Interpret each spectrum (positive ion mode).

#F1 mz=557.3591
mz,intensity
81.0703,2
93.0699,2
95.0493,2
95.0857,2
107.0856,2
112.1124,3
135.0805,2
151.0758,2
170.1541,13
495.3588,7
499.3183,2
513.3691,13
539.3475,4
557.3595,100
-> Ion formula C32H49N2O6+; adduct and structure open. Confidence 0.99. RT 449 s.
Annotated peaks: 81.0703 = C6H9+; 93.0699 = C7H9+; 95.0493 = C6H7O+; 95.0857 = C7H11+; 107.0856 = C8H11+; 112.1124 = C7H14N+; 135.0805 = C9H11O+; 151.0758 = C9H11O2+; 170.1541 = C10H20NO+; 495.3588 = C31H47N2O3+ (loss of CH2O3); 499.3183 = C29H43N2O5+ (loss of C3H6O); 513.3691 = C31H49N2O4+ (loss of CO2); 539.3475 = C32H47N2O5+ (loss of H2O); 557.3595 = precursor

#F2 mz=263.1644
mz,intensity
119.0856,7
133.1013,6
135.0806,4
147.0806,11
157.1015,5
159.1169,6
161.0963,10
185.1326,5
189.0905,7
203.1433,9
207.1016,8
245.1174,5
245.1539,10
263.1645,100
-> Level 3: related to the [M+H]+ ion of Terrecyclic Acid, C=C1C(=O)CC2C3CCC(C(=O)O)C12CC3(C)C, with +CH2 (+14.0157 Da). Ion C16H23O3+, neutral C16H22O3. The scaffold is a hypothesis. RT 447 s.
Annotated peaks: 119.0856 = C9H11+; 133.1013 = C10H13+; 147.0806 = C10H11O+; 157.1015 = C12H13+; 159.1169 = C12H15+; 161.0963 = C11H13O+; 185.1326 = C14H17+ (loss of C2H6O3); 189.0905 = C12H13O2+ (loss of C4H10O); 203.1433 = C14H19O+ (loss of C2H4O2); 207.1016 = C12H15O3+ (loss of C4H8); 245.1539 = C16H21O2+ (loss of H2O); 263.1645 = precursor

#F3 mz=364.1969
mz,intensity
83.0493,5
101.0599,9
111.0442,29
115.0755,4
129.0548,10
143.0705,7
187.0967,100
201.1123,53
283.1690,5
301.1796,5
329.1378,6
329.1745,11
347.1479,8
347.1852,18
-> C16H30NO8+; most likely C16H26O8 as [M+NH4]+. No structure assigned. Likely class: Carboxylic acids and derivatives. Confidence 0.96. RT 446 s.
Annotated peaks: 83.0493 = C5H7O+; 101.0599 = C5H9O2+; 111.0442 = C6H7O2+; 129.0548 = C6H9O3+; 143.0705 = C7H11O3+; 187.0967 = C9H15O4+; 201.1123 = C10H17O4+

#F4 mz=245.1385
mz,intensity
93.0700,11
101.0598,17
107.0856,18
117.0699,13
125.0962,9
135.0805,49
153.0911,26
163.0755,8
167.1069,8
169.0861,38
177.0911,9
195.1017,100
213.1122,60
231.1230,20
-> C12H21O5+; most likely C12H20O5 as [M+H]+. No structure assigned. Confidence 0.95. RT 451 s.
Annotated peaks: 93.0700 = C7H9+; 101.0598 = C5H9O2+; 107.0856 = C8H11+; 117.0699 = C9H9+; 125.0962 = C8H13O+; 135.0805 = C9H11O+; 153.0911 = C9H13O2+ (loss of C3H8O3); 163.0755 = C10H11O2+ (loss of C2H10O3); 167.1069 = C10H15O2+ (loss of C2H6O3); 169.0861 = C9H13O3+ (loss of C3H8O2); 177.0911 = C11H13O2+ (loss of CH8O3); 195.1017 = C11H15O3+ (loss of CH6O2); 213.1122 = C11H17O4+ (loss of CH4O); 231.1230 = C11H19O5+ (loss of CH2)

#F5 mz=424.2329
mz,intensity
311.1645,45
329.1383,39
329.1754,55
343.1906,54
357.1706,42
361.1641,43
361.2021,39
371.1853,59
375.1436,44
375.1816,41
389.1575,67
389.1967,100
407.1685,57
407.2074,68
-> C22H34NO7+; most likely C22H30O7 as [M+NH4]+. No structure assigned. Confidence 0.96. RT 450 s.
Annotated peaks: 311.1645 = C20H23O3+; 329.1383 = C19H21O5+ (loss of C3H13NO2); 329.1754 = C20H25O4+ (loss of C2H9NO3); 343.1906 = C21H27O4+ (loss of CH7NO3); 357.1706 = C21H25O5+ (loss of CH9NO2); 361.1641 = C20H25O6+ (loss of C2H9NO); 361.2021 = C21H29O5+ (loss of CH5NO2); 371.1853 = C22H27O5+ (loss of 2 H2O + NH3); 375.1816 = C21H27O6+ (loss of CH7NO); 389.1967 = C22H29O6+ (loss of H2O + NH3); 407.2074 = C22H31O7+ (loss of NH3)

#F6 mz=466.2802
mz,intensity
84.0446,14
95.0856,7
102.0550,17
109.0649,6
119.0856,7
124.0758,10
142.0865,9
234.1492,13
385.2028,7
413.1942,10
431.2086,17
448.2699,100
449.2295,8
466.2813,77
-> Ion formula C25H40NO7+; adduct and structure open. Confidence 1.00. RT 442 s.
Annotated peaks: 84.0446 = C4H6NO+; 95.0856 = C7H11+; 102.0550 = C4H8NO2+; 109.0649 = C7H9O+; 119.0856 = C9H11+; 124.0758 = C7H10NO+; 142.0865 = C7H12NO2+; 234.1492 = C14H20NO2+; 448.2699 = C25H38NO6+ (loss of H2O); 466.2813 = precursor

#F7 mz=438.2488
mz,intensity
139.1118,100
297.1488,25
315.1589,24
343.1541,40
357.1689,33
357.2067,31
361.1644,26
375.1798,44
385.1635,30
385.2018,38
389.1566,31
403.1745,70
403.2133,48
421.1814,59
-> C23H36NO7+; most likely C23H32O7 as [M+NH4]+. No structure assigned. Confidence 0.94. RT 446 s.
Annotated peaks: 139.1118 = C9H15O+; 343.1541 = C20H23O5+ (loss of C3H13NO2); 357.2067 = C22H29O4+ (loss of CH7NO3); 361.1644 = C20H25O6+ (loss of C3H11NO); 375.1798 = C21H27O6+ (loss of C2H9NO); 385.2018 = C23H29O5+ (loss of 2 H2O + NH3)

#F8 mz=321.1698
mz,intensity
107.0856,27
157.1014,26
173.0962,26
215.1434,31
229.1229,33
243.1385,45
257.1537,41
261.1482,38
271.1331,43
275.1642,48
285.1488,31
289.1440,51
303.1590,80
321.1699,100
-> Ion formula C18H25O5+; adduct and structure open. Confidence 1.00. RT 443 s.
Annotated peaks: 107.0856 = C8H11+; 157.1014 = C12H13+; 173.0962 = C12H13O+; 215.1434 = C15H19O+; 229.1229 = C15H17O2+ (loss of C3H8O3); 243.1385 = C16H19O2+ (loss of C2H6O3); 257.1537 = C17H21O2+ (loss of CH2O2 + H2O); 261.1482 = C16H21O3+ (loss of C2H4O2); 271.1331 = C17H19O3+ (loss of CH6O2); 275.1642 = C17H23O3+ (loss of CH2O2); 285.1488 = C18H21O3+ (loss of 2 H2O); 289.1440 = C17H21O4+ (loss of CH4O); 303.1590 = C18H23O4+ (loss of H2O); 321.1699 = precursor

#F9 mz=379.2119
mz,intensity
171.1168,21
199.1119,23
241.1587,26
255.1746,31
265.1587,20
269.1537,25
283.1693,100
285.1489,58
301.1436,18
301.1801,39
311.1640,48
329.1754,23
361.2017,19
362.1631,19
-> Ion formula C21H31O6+; adduct and structure open. Confidence 0.97. RT 445 s.
Annotated peaks: 171.1168 = C13H15+; 199.1119 = C14H15O+; 241.1587 = C17H21O+; 255.1746 = C18H23O+; 265.1587 = C19H21O+; 269.1537 = C18H21O2+; 283.1693 = C19H23O2+ (loss of C2H8O4); 285.1489 = C18H21O3+ (loss of C3H10O3); 301.1436 = C18H21O4+ (loss of C3H10O2); 301.1801 = C19H25O3+ (loss of C2H6O3); 311.1640 = C20H23O3+ (loss of CH8O3); 329.1754 = C20H25O4+ (loss of CH6O2); 361.2017 = C21H29O5+ (loss of H2O)

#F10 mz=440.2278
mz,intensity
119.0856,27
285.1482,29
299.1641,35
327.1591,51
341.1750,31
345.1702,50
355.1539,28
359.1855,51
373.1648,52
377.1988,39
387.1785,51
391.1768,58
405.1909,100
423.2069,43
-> C22H34NO8+; most likely C22H30O8 as [M+NH4]+. No structure assigned. Confidence 0.98. RT 443 s.
Annotated peaks: 119.0856 = C9H11+; 299.1641 = C19H23O3+; 327.1591 = C20H23O4+; 341.1750 = C21H25O4+ (loss of CH9NO4); 345.1702 = C20H25O5+ (loss of C2H9NO3); 355.1539 = C21H23O5+ (loss of CH11NO3); 359.1855 = C21H27O5+ (loss of CH7NO3); 373.1648 = C21H25O6+ (loss of CH9NO2); 405.1909 = C22H29O7+ (loss of H2O + NH3)

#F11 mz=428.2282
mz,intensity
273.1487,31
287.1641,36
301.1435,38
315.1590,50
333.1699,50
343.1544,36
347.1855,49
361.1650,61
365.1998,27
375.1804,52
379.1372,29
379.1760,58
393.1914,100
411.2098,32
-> C21H34NO8+; most likely C21H30O8 as [M+NH4]+. No structure assigned. Confidence 0.96. RT 444 s.
Annotated peaks: 287.1641 = C18H23O3+; 301.1435 = C18H21O4+; 315.1590 = C19H23O4+; 333.1699 = C19H25O5+ (loss of C2H9NO3); 343.1544 = C20H23O5+ (loss of CH11NO3); 347.1855 = C20H27O5+ (loss of CH7NO3); 361.1650 = C20H25O6+ (loss of CH9NO2); 375.1804 = C21H27O6+ (loss of 2 H2O + NH3); 379.1760 = C20H27O7+ (loss of CH7NO); 393.1914 = C21H29O7+ (loss of H2O + NH3)

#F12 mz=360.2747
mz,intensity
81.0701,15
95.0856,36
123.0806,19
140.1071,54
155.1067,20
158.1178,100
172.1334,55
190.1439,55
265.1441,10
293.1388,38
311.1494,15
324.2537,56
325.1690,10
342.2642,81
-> C19H38NO5+; most likely C19H37NO5 as [M+H]+. No structure assigned. Confidence 0.95. RT 445 s.
Annotated peaks: 81.0701 = C6H9+; 95.0856 = C7H11+; 123.0806 = C8H11O+; 140.1071 = C8H14NO+; 155.1067 = C9H15O2+; 158.1178 = C8H16NO2+; 172.1334 = C9H18NO2+; 190.1439 = C9H20NO3+; 324.2537 = C19H34NO3+ (loss of 2 H2O); 342.2642 = C19H36NO4+ (loss of H2O)

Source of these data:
Source given for the study: Ocean Environmental Samples
Instrument: Q Exactive
Study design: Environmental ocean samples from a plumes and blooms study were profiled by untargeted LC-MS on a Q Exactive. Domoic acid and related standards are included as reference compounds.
Sample: method: Q Exactive LC-MS
Study: 220420 PlumesBlooms EnvMetabOrbi
Repository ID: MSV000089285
